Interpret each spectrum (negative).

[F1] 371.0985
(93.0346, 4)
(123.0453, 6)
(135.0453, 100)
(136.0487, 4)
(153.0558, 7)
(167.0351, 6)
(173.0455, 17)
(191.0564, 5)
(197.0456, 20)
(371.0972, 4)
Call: Composition C16H19O10-; not identified further. Class: Organooxygen compounds. (p = 1.00). Energy setting: 27.5.
Peak assignments: 371.0972: precursor; 197.0456: C9H9O5-; 191.0564: C7H11O6-; 173.0455: C7H9O5-; 167.0351: C8H7O4-; 153.0558: C8H9O3-; 135.0453: C8H7O2-; 123.0453: C7H7O2-

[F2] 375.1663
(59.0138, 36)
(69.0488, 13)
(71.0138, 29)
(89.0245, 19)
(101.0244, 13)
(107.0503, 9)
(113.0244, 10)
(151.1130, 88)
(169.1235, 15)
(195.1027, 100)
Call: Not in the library, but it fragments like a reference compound (CC(CCC1C(C(=O)O)=CC(=O)CC1(C)C)OC1OC(CO)C(O)C(O)C1O) offset by -26.0157 = -C2H2. Likely C17H28O9, observed as [M-H]-. The formula is firmer than the structure. Energy setting: 27.5.
Peak assignments: 195.1027: C11H15O3-; 169.1235: C10H17O2-; 151.1130: C10H15O-; 113.0244: C5H5O3-; 107.0503: C7H7O-; 101.0244: C4H5O3-; 89.0245: C3H5O3-; 71.0138: C3H3O2-; 59.0138: C2H3O2-

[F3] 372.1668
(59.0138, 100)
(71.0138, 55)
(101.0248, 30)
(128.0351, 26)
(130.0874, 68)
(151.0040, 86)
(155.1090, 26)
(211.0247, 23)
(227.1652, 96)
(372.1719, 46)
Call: Ion formula probably C17H26NO8-. (p = 0.63). Energy setting: 27.5.
Peak assignments: 227.1652: C13H23O3-; 211.0247: C9H7O6-; 155.1090: C9H15O2-; 130.0874: C6H12NO2-; 128.0351: C5H6NO3-; 101.0248: C4H5O3-; 71.0138: C3H3O2-; 59.0138: C2H3O2-

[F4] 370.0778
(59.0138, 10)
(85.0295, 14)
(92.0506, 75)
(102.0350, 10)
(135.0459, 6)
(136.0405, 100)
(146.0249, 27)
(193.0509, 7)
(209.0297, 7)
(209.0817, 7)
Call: Likely formula C15H17NO10 ([M-H]-, ion C15H16NO10-). (p = 0.99). Energy setting: 27.5.
Chance of each structure for C15H17NO10 [M-H]-: 0.13 O=C(O)C(=O)Nc1ccccc1C(=O)OC1OC(CO)C(O)C(O)C1O (in silico); 0.06 O=C(Nc1ccccc1C(=O)O)C(=O)OC1OC(CO)C(O)C(O)C1O (in silico); 0.81 none of these
Peak assignments: 209.0817: C11H13O4-; 209.0297: C6H9O8-; 193.0509: C10H9O4-; 136.0405: C7H6NO2-; 135.0459: C8H7O2-; 102.0350: C7H4N-; 92.0506: C6H6N-; 85.0295: C4H5O2-; 59.0138: C2H3O2-

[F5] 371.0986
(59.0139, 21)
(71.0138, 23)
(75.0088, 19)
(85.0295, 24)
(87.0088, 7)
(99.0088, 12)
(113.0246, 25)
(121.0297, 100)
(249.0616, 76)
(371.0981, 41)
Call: Putatively 6-(3-benzoyloxy-2-hydroxypropoxy)-3,4,5-trihydroxyoxane-2-carboxylic acid (C16H20O10, [M-H]-): O=C(OCC(O)COC1OC(C(=O)O)C(O)C(O)C1O)c1ccccc1 Stereochemistry is not determined. (Organic oxygen compounds > Organooxygen compounds). Energy setting: 27.5.
Peak assignments: 371.0981: precursor; 249.0616: C9H13O8-; 121.0297: C7H5O2-; 113.0246: C5H5O3-; 99.0088: C4H3O3-; 87.0088: C3H3O3-; 85.0295: C4H5O2-; 75.0088: C2H3O3-; 71.0138: C3H3O2-; 59.0139: C2H3O2-

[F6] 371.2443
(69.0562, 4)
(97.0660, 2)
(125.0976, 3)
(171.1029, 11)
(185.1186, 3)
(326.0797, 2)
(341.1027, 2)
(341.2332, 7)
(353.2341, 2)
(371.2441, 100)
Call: Composition C20H35O6-; not identified further. (p = 1.00). Energy setting: 27.5.
Peak assignments: 371.2441: precursor; 353.2341: C20H33O5- loss of H2O; 341.2332: C19H33O5- loss of CH2O; 185.1186: C10H17O3-; 171.1029: C9H15O3-; 125.0976: C8H13O-; 97.0660: C6H9O-

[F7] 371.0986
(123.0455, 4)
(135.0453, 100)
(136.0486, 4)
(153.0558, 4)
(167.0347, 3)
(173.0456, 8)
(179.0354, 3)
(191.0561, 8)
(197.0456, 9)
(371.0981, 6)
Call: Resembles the [M-H]- spectrum of Chlorogenic Acid (O=C(C=Cc1ccc(O)c(O)c1)OC1CC(O)(C(=O)O)CC(O)C1O, m/z 353.0878); the precursor differs by +H2O. That gives C16H19O10-. The scaffold is a hypothesis. Energy setting: 27.5.
Peak assignments: 371.0981: precursor; 197.0456: C9H9O5-; 191.0561: C7H11O6-; 179.0354: C9H7O4-; 173.0456: C7H9O5-; 153.0558: C8H9O3-; 135.0453: C8H7O2-

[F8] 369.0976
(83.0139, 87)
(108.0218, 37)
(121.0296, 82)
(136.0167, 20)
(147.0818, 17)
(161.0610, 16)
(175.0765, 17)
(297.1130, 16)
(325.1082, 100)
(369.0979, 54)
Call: Likely formula C20H18O7 ([M-H]-, ion C20H17O7-). Class: Furanoid lignans. (p = 1.00). Energy setting: 27.5.
Peak assignments: 369.0979: precursor; 325.1082: C19H17O5- loss of CO2; 297.1130: C18H17O4- loss of C2O3; 175.0765: C11H11O2-; 161.0610: C10H9O2-; 147.0818: C10H11O-; 136.0167: C7H4O3-•; 121.0296: C7H5O2-; 108.0218: C6H4O2-•; 83.0139: C4H3O2-

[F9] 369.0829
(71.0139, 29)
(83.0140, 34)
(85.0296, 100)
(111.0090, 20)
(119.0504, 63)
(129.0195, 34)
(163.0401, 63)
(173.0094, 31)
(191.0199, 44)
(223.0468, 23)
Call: Likely formula C16H18O10 ([M-H]-, ion C16H17O10-). (p = 1.00). Energy setting: 27.5.
Peak assignments: 223.0468: C7H11O8-; 191.0199: C6H7O7-; 173.0094: C6H5O6-; 163.0401: C9H7O3-; 129.0195: C5H5O4-; 119.0504: C8H7O-; 111.0090: C5H3O3-; 85.0296: C4H5O2-; 83.0140: C4H3O2-; 71.0139: C3H3O2-

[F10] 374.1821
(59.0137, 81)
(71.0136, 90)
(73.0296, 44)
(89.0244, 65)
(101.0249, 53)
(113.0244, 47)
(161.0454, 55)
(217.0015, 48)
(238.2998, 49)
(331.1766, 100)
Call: Composition C17H28NO8-; not identified further. (p = 0.97). Energy setting: 27.5.
Peak assignments: 331.1766: C16H27O7- loss of HNCO; 161.0454: C6H9O5-; 113.0244: C5H5O3-; 101.0249: C4H5O3-; 89.0244: C3H5O3-; 73.0296: C3H5O2-; 71.0136: C3H3O2-; 59.0137: C2H3O2-

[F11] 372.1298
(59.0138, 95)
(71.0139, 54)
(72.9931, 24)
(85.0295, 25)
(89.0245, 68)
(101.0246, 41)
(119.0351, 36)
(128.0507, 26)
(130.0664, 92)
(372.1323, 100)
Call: Ion formula probably C16H22NO9-. (p = 0.87). Energy setting: 27.5.
Peak assignments: 372.1323: precursor; 130.0664: C9H8N-; 128.0507: C9H6N-; 119.0351: C4H7O4-; 101.0246: C4H5O3-; 89.0245: C3H5O3-; 85.0295: C4H5O2-; 72.9931: C2HO3-; 71.0139: C3H3O2-; 59.0138: C2H3O2-

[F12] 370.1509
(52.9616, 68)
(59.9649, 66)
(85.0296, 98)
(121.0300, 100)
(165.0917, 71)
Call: Composition C17H24NO8-; not identified further. (p = 0.90). Energy setting: 27.5.
Peak assignments: 165.0917: C10H13O2-; 121.0300: C7H5O2-; 85.0296: C4H5O2-

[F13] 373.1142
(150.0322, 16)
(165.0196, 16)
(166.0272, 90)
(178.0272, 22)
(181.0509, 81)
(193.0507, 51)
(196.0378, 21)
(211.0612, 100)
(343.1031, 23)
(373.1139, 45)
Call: Likely formula C16H22O10 ([M-H]-, ion C16H21O10-). (p = 0.95). Energy setting: 27.5.
Peak assignments: 373.1139: precursor; 343.1031: C15H19O9- loss of CH2O; 211.0612: C10H11O5-; 196.0378: C9H8O5-•; 193.0507: C10H9O4-; 181.0509: C9H9O4-; 178.0272: C9H6O4-•; 166.0272: C8H6O4-•; 165.0196: C8H5O4-; 150.0322: C8H6O3-•

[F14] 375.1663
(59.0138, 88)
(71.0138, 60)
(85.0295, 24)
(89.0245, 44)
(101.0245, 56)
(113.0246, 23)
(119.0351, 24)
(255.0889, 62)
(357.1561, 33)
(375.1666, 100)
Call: Likely formula C17H28O9 ([M-H]-, ion C17H27O9-). (p = 0.97). Energy setting: 27.5.
Peak assignments: 375.1666: precursor; 357.1561: C17H25O8- loss of H2O; 119.0351: C4H7O4-; 113.0246: C5H5O3-; 101.0245: C4H5O3-; 89.0245: C3H5O3-; 85.0295: C4H5O2-; 71.0138: C3H3O2-; 59.0138: C2H3O2-

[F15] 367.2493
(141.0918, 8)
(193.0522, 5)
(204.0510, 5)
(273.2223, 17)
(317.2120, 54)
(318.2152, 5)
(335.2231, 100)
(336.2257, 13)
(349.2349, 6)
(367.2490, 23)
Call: Likely formula C21H36O5 ([M-H]-, ion C21H35O5-). (p = 0.98). Energy setting: 27.5.
Chance of each structure for C21H36O5 [M-H]-: 0.10 CCCCCC(O)C=CC1C(OC)CC(=O)C1CCCCCCC(=O)O; 0.06 CCCCCC(O)C=CC1C(CCCCCCC(=O)O)=C(OC)CC1O; 0.05 COC1CC(O)C(CC=CCCCC(=O)O)C1C=CCCCCCCO; 0.04 COC(=O)CCCCCCC1C(=O)CC(O)C1C=CCCCCCCO; 0.75 none of these
Peak assignments: 367.2490: precursor; 335.2231: C20H31O4- loss of CH4O; 317.2120: C20H29O3- loss of CH6O2; 273.2223: C19H29O- loss of C2H6O4; 141.0918: C8H13O2-

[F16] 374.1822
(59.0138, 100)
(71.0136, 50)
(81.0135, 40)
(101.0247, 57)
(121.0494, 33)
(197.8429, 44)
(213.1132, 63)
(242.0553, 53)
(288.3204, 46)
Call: Composition C17H28NO8-; not identified further. (p = 0.91). Energy setting: 27.5.
Peak assignments: 213.1132: C11H17O4-; 101.0247: C4H5O3-; 71.0136: C3H3O2-; 59.0138: C2H3O2-

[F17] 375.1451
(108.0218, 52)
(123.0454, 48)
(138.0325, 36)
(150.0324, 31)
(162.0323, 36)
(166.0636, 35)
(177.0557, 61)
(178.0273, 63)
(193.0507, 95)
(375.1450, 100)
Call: Likely formula C20H24O7 ([M-H]-, ion C20H23O7-). (p = 0.99). Energy setting: 27.5.
Chance of each structure for C20H24O7 [M-H]-: 0.12 COc1cc(C(=O)C(CO)Oc2ccc(CCCO)cc2OC)ccc1O (in silico); 0.88 none of these
Peak assignments: 375.1450: precursor; 193.0507: C10H9O4-; 178.0273: C9H6O4-•; 177.0557: C10H9O3-; 166.0636: C9H10O3-•; 162.0323: C9H6O3-•; 150.0324: C8H6O3-•; 138.0325: C7H6O3-•; 123.0454: C7H7O2-; 108.0218: C6H4O2-•

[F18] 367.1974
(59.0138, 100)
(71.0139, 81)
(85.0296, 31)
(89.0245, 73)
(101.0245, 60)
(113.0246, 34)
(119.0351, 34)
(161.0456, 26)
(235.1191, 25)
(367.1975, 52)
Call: Composition C16H31O9-; not identified further. (p = 1.00). Energy setting: 27.5.
Peak assignments: 367.1975: precursor; 235.1191: C10H19O6-; 161.0456: C6H9O5-; 119.0351: C4H7O4-; 113.0246: C5H5O3-; 101.0245: C4H5O3-; 89.0245: C3H5O3-; 85.0296: C4H5O2-; 71.0139: C3H3O2-; 59.0138: C2H3O2-

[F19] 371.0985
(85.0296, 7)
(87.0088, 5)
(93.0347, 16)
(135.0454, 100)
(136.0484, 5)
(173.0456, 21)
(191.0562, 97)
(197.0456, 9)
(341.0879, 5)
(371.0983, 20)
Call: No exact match. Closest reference: Chlorogenic Acid, O=C(C=Cc1ccc(O)c(O)c1)OC1CC(O)(C(=O)O)CC(O)C1O ([M-H]- 353.0878), shifted by +18.0106 (+H2O). Ion formula C16H19O10-. Likely change: water added: a hydrated form, or a less dehydrated ion of the same compound. The link is tentative. Energy setting: 27.5.
Peak assignments: 371.0983: precursor; 197.0456: C9H9O5-; 191.0562: C7H11O6-; 173.0456: C7H9O5-; 135.0454: C8H7O2-; 93.0347: C6H5O-; 87.0088: C3H3O3-; 85.0296: C4H5O2-

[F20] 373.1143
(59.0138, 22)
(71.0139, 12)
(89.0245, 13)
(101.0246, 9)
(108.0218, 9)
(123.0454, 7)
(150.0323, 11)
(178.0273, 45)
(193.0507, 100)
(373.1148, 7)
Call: Likely formula C16H22O10 ([M-H]-, ion C16H21O10-). Class: Organooxygen compounds. (p = 1.00). Energy setting: 27.5.
Chance of each structure for C16H22O10 [M-H]-: 0.15 COc1cc(C(=O)C(O)COC2OC(CO)C(O)C(O)C2O)ccc1O (in silico); 0.06 COc1cc(C(=O)C(CO)OC2OC(CO)C(O)C(O)C2O)ccc1O (in silico); 0.79 none of these
Peak assignments: 373.1148: precursor; 193.0507: C10H9O4-; 178.0273: C9H6O4-•; 150.0323: C8H6O3-•; 123.0454: C7H7O2-; 101.0246: C4H5O3-; 89.0245: C3H5O3-; 71.0139: C3H3O2-; 59.0138: C2H3O2-

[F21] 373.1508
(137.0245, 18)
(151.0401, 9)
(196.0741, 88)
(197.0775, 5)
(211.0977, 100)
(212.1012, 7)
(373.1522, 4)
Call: Composition C17H25O9-; not identified further. Class: Organooxygen compounds. (p = 0.99). Energy setting: 27.5.
Peak assignments: 373.1522: precursor; 211.0977: C11H15O4-; 196.0741: C10H12O4-•; 151.0401: C8H7O3-; 137.0245: C7H5O3-

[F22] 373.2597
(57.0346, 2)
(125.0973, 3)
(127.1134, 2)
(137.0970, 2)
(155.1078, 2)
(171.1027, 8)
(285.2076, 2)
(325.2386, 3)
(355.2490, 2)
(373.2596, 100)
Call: Composition C20H37O6-; not identified further. (p = 1.00). Energy setting: 27.5.
Peak assignments: 373.2596: precursor; 355.2490: C20H35O5- loss of H2O; 325.2386: C19H33O4- loss of CH4O2; 285.2076: C16H29O4- loss of C4H8O2; 171.1027: C9H15O3-; 155.1078: C9H15O2-; 137.0970: C9H13O-; 127.1134: C8H15O-; 125.0973: C8H13O-; 57.0346: C3H5O-

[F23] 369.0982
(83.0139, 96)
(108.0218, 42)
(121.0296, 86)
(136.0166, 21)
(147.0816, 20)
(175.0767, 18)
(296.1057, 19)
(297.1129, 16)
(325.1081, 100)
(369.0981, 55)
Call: Likely formula C20H18O7 ([M-H]-, ion C20H17O7-). Class: Furanoid lignans. (p = 1.00). Energy setting: 27.5.
Peak assignments: 369.0981: precursor; 325.1081: C19H17O5- loss of CO2; 297.1129: C18H17O4- loss of C2O3; 296.1057: C18H16O4-•; 175.0767: C11H11O2-; 147.0816: C10H11O-; 136.0166: C7H4O3-•; 121.0296: C7H5O2-; 108.0218: C6H4O2-•; 83.0139: C4H3O2-

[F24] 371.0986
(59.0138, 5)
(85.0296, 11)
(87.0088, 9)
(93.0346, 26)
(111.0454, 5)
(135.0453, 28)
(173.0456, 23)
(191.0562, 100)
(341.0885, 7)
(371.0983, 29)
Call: Likely formula C16H20O10 ([M-H]-, ion C16H19O10-). Class: Organooxygen compounds. (p = 0.88). Energy setting: 27.5.
Chance of each structure for C16H20O10 [M-H]-: 0.25 O=C(CC(O)c1ccc(O)c(O)c1)OC1CC(O)(C(=O)O)CC(O)C1O; 0.03 O=C(O)C(Cc1ccc(O)c(O)c1)OC1CC(O)(C(=O)O)CC(O)C1O; 0.72 none of these
Peak assignments: 371.0983: precursor; 341.0885: C15H17O9- loss of CH2O; 191.0562: C7H11O6-; 173.0456: C7H9O5-; 135.0453: C8H7O2-; 111.0454: C6H7O2-; 93.0346: C6H5O-; 87.0088: C3H3O3-; 85.0296: C4H5O2-; 59.0138: C2H3O2-

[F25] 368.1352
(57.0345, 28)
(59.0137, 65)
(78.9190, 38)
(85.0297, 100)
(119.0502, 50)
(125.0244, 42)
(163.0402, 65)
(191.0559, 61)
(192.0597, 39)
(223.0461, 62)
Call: Ion formula probably C17H22NO8-. (p = 0.81). Energy setting: 27.5.
Peak assignments: 223.0461: C7H11O8-; 191.0559: C7H11O6-; 163.0402: C9H7O3-; 125.0244: C6H5O3-; 119.0502: C8H7O-; 85.0297: C4H5O2-; 59.0137: C2H3O2-; 57.0345: C3H5O-

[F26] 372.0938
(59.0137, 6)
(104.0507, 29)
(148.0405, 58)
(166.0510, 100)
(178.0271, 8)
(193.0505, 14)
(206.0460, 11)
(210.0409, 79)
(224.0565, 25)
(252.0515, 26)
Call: Likely formula C15H19NO10 ([M-H]-, ion C15H18NO10-). (p = 0.92). Energy setting: 27.5.
Peak assignments: 252.0515: C11H10NO6-; 224.0565: C10H10NO5-; 210.0409: C9H8NO5-; 206.0460: C10H8NO4-; 193.0505: C10H9O4-; 166.0510: C8H8NO3-; 148.0405: C8H6NO2-; 104.0507: C7H6N-; 59.0137: C2H3O2-

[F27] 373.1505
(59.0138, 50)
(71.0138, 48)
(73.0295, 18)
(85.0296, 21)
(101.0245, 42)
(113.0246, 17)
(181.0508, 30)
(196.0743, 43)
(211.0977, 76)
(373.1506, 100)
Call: Level 3: related to the [M-H]- ion of 2-[4-(3-hydroxybutyl)phenoxy]-6-(hydroxymethyl)oxane-3,4,5-triol, CC(O)CCc1ccc(OC2OC(CO)C(O)C(O)C2O)cc1, with +CH2O2 (+46.0055 Da). Formula C17H26O9, [M-H]-. The link is tentative. Energy setting: 27.5.
Peak assignments: 373.1506: precursor; 211.0977: C11H15O4-; 113.0246: C5H5O3-; 101.0245: C4H5O3-; 85.0296: C4H5O2-; 73.0295: C3H5O2-; 71.0138: C3H3O2-; 59.0138: C2H3O2-

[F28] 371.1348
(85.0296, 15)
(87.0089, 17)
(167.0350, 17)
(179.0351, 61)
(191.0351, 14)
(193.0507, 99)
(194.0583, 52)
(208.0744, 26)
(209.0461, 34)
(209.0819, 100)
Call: Likely formula C17H24O9 ([M-H]-, ion C17H23O9-). Class: Organooxygen compounds. (p = 0.98). Energy setting: 27.5.
Peak assignments: 209.0819: C11H13O4-; 209.0461: C10H9O5-; 208.0744: C11H12O4-•; 194.0583: C10H10O4-•; 193.0507: C10H9O4-; 191.0351: C10H7O4-; 179.0351: C9H7O4-; 167.0350: C8H7O4-; 87.0089: C3H3O3-; 85.0296: C4H5O2-

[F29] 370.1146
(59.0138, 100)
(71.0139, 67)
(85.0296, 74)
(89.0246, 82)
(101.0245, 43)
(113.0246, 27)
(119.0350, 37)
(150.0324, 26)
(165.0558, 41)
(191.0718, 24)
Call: Likely formula C16H21NO9 ([M-H]-, ion C16H20NO9-). (p = 0.81). Energy setting: 27.5.
Peak assignments: 191.0718: C11H11O3-; 165.0558: C9H9O3-; 150.0324: C8H6O3-•; 119.0350: C4H7O4-; 113.0246: C5H5O3-; 101.0245: C4H5O3-; 89.0246: C3H5O3-; 85.0296: C4H5O2-; 71.0139: C3H3O2-; 59.0138: C2H3O2-

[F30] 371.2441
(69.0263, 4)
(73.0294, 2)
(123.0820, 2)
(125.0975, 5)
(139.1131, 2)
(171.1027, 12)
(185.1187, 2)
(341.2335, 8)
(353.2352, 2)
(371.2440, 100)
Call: Likely formula C20H36O6 ([M-H]-, ion C20H35O6-). (p = 0.98). Energy setting: 27.5.
Peak assignments: 371.2440: precursor; 341.2335: C19H33O5- loss of CH2O; 185.1187: C10H17O3-; 171.1027: C9H15O3-; 139.1131: C9H15O-; 125.0975: C8H13O-; 123.0820: C8H11O-; 73.0294: C3H5O2-

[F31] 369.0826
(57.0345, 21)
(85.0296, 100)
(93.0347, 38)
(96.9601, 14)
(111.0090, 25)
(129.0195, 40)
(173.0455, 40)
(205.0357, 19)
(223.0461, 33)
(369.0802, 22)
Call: Likely formula C16H18O10 ([M-H]-, ion C16H17O10-). (p = 0.96). Energy setting: 27.5.
Peak assignments: 369.0802: precursor; 223.0461: C7H11O8-; 205.0357: C7H9O7-; 173.0455: C7H9O5-; 129.0195: C5H5O4-; 111.0090: C5H3O3-; 93.0347: C6H5O-; 85.0296: C4H5O2-; 57.0345: C3H5O-

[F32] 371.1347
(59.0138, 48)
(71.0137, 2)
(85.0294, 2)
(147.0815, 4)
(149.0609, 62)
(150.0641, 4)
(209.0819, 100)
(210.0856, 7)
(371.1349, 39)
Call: Likely formula C17H24O9 ([M-H]-, ion C17H23O9-). (p = 0.99). Energy setting: 27.5.
Chance of each structure for C17H24O9 [M-H]-: 0.13 O=C(O)CC(O)CCc1ccc(OC2OC(CO)C(O)C(O)C2O)cc1 (in silico); 0.87 none of these
Peak assignments: 371.1349: precursor; 209.0819: C11H13O4-; 149.0609: C9H9O2-; 59.0138: C2H3O2-

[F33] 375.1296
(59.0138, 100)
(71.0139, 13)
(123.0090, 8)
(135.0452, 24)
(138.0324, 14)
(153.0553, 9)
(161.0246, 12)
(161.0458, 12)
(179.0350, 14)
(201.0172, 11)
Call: Composition C16H23O10-; not identified further. (p = 1.00). Energy setting: 27.5.
Peak assignments: 179.0350: C9H7O4-; 161.0458: C6H9O5-; 161.0246: C9H5O3-; 153.0553: C8H9O3-; 138.0324: C7H6O3-•; 135.0452: C8H7O2-; 71.0139: C3H3O2-; 59.0138: C2H3O2-

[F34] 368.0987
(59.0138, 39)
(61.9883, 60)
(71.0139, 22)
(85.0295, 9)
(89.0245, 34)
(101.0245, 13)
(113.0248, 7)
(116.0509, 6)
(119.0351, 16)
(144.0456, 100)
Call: Composition C16H18NO9-; not identified further. (p = 1.00). Energy setting: 27.5.
Peak assignments: 144.0456: C9H6NO-; 119.0351: C4H7O4-; 116.0509: C8H6N-; 113.0248: C5H5O3-; 101.0245: C4H5O3-; 89.0245: C3H5O3-; 85.0295: C4H5O2-; 71.0139: C3H3O2-; 59.0138: C2H3O2-

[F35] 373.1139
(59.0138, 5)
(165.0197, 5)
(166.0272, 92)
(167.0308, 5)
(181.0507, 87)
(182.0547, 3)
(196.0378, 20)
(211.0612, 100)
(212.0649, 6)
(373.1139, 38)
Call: Level 3: related to the [M-H]- ion of 2-Hydroxy-4-(2-hydroxyethyl)phenyl-beta-D-glucopyranoside, OCCc1ccc(OC2OC(CO)C(O)C(O)C2O)c(O)c1, with +C2H2O2 (+58.0055 Da). Ion C16H21O10-, neutral C16H22O10. The scaffold is a hypothesis. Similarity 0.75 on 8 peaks. Energy setting: 27.5.
Peak assignments: 373.1139: precursor; 211.0612: C10H11O5-; 181.0507: C9H9O4-; 59.0138: C2H3O2-

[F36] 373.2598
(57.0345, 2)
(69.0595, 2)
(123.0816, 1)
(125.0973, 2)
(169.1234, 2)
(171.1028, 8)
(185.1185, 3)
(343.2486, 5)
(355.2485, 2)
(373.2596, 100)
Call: Likely formula C20H38O6 ([M-H]-, ion C20H37O6-). (p = 0.92). Energy setting: 27.5.
Peak assignments: 373.2596: precursor; 355.2485: C20H35O5- loss of H2O; 343.2486: C19H35O5- loss of CH2O; 185.1185: C10H17O3-; 171.1028: C9H15O3-; 169.1234: C10H17O2-; 125.0973: C8H13O-; 123.0816: C8H11O-; 57.0345: C3H5O-

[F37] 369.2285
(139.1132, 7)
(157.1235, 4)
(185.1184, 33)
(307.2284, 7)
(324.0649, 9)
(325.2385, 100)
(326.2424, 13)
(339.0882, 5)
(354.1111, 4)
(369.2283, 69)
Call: Likely formula C20H34O6 ([M-H]-, ion C20H33O6-). (p = 0.97). Energy setting: 27.5.
Peak assignments: 369.2283: precursor; 325.2385: C19H33O4- loss of CO2; 307.2284: C19H31O3- loss of CH2O3; 185.1184: C10H17O3-; 157.1235: C9H17O2-; 139.1132: C9H15O-

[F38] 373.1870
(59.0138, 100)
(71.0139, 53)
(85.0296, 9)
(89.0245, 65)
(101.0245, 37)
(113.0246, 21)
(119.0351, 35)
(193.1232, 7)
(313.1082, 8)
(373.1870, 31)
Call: Putatively 2-[2-[(Z)-pent-2-enyl]-3-[3,4,5-trihydroxy-6-(hydroxymethyl)oxan-2-yl]oxycyclopentyl]acetic acid (C18H30O8, [M-H]-): C1(O)C(OC2CCC(CC(=O)O)C2CC=CCC)OC(CO)C(O)C1O Regioisomers cannot be ruled out by MS2. Energy setting: 27.5.
Peak assignments: 373.1870: precursor; 193.1232: C12H17O2-; 119.0351: C4H7O4-; 113.0246: C5H5O3-; 101.0245: C4H5O3-; 89.0245: C3H5O3-; 85.0296: C4H5O2-; 71.0139: C3H3O2-; 59.0138: C2H3O2-

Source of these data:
Organism listed for the study: Schisandra chinensis
Acquired on: Q Exactive
Study: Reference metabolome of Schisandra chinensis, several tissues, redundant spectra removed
